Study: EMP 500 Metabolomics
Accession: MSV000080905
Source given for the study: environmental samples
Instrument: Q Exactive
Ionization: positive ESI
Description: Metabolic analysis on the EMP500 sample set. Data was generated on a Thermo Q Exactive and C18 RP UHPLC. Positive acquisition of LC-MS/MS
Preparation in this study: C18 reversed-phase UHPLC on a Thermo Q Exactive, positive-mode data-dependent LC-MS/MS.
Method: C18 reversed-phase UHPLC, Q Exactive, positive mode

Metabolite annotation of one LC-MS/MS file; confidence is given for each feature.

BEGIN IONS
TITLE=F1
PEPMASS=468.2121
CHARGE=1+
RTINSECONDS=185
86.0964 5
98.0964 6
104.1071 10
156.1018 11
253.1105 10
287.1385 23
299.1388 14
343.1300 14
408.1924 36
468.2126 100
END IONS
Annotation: Likely formula C25H29N3O6 ([M+H]+, ion C25H30N3O6+).
Ranked candidates for C25H29N3O6 [M+H]+: CCC1=C(C)C(=Cc2[nH]c(C=C3NC(=O)C(C)=C3CCC(=O)O)c(CCC(=O)O)c2C)NC1=O (in silico) 17%; CCC1=C(C)C(=O)NC1=Cc1[nH]c(C=C2NC(=O)C(C)=C2CCC(=O)O)c(CCC(=O)O)c1C (in silico) 3%; other 80%

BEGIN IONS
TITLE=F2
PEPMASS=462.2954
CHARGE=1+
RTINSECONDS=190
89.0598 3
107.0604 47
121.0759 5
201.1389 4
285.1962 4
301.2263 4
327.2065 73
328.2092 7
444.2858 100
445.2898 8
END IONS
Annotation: Likely formula C25H39N3O5 ([M+H]+, ion C25H40N3O5+).

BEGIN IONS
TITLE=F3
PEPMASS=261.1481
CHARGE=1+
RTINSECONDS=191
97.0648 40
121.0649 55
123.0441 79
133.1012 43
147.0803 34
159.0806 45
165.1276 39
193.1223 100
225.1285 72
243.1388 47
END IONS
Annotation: The ion is C16H21O3+.

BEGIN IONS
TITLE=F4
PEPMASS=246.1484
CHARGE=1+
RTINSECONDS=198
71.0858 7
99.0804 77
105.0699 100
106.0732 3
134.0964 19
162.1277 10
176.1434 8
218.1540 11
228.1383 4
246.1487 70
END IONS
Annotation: The ion is C15H20NO2+.

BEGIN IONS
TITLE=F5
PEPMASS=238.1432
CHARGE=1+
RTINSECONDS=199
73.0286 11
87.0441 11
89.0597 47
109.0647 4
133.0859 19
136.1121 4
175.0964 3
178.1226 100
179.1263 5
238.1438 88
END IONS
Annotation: Likely formula C13H19NO3 ([M+H]+, ion C13H20NO3+).

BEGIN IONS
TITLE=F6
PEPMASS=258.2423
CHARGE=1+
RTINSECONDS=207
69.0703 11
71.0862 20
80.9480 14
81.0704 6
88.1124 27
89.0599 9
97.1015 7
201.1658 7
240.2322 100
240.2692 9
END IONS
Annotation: Likely formula C15H31NO2 ([M+H]+, ion C15H32NO2+). Class: Fatty Acyls.
Ranked candidates for C15H31NO2 [M+H]+: 3-hydroxydecanoyl amylamine, CCCCCCCC(O)CC(=O)NCCCCC 27%; other 73%

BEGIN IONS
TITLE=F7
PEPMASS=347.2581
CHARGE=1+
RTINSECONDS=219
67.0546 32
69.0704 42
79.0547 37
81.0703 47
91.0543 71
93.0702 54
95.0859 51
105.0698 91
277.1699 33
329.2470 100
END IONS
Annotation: Unknown.

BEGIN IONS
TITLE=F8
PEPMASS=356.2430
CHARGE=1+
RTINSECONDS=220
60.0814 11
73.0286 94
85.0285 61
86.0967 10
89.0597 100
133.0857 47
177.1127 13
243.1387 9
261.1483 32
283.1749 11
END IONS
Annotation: Lipid: CAR 12:2;O (C19H33NO5, [M+H]+). The places of the oxygens and of any double bond are not determined.

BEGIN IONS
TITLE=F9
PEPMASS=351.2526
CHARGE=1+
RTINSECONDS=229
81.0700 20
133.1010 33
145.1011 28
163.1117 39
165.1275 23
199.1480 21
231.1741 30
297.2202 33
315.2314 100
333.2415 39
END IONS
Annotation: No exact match. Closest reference: Alfaxalone, CC(=O)C1CCC2C3CCC4CC(O)CCC4(C)C3C(=O)CC12C ([M+H]+ 333.2424), shifted by +18.0106 (+H2O). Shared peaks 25, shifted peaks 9. That gives C21H35O4+. The formula is firmer than the structure.

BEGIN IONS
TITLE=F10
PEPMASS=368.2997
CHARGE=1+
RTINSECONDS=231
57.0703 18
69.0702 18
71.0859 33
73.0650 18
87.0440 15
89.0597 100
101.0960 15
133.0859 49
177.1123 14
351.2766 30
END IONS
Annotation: Likely formula C18H38O6 ([M+NH4]+, ion C18H42NO6+).
Ranked candidates for C18H38O6 [M+NH4]+: 3,6,9,12,15-Pentaoxatricosan-1-ol, CCCCCCCCOCCOCCOCCOCCOCCO 29%; CCC(C)CCCCOCCOCCOCCOCCOCCO 11%; other 60%

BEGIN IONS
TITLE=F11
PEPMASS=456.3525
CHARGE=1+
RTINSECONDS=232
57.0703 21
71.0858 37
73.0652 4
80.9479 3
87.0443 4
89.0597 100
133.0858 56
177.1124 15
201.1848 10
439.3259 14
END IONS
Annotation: Likely formula C22H46O8 ([M+NH4]+, ion C22H50NO8+). Class: Organooxygen compounds.
Ranked candidates for C22H46O8 [M+NH4]+: CCCCCCCCOCCOCCOCCOCCOCCOCCOCCO 47%; CCCCC(CC)COCCOCCOCCOCCOCCOCCOCCO 9%; other 44%

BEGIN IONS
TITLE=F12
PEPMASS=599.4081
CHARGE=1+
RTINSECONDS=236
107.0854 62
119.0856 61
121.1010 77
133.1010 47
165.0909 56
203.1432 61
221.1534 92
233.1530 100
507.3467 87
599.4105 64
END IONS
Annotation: The ion is C40H55O4+. Class: Prenol lipids.
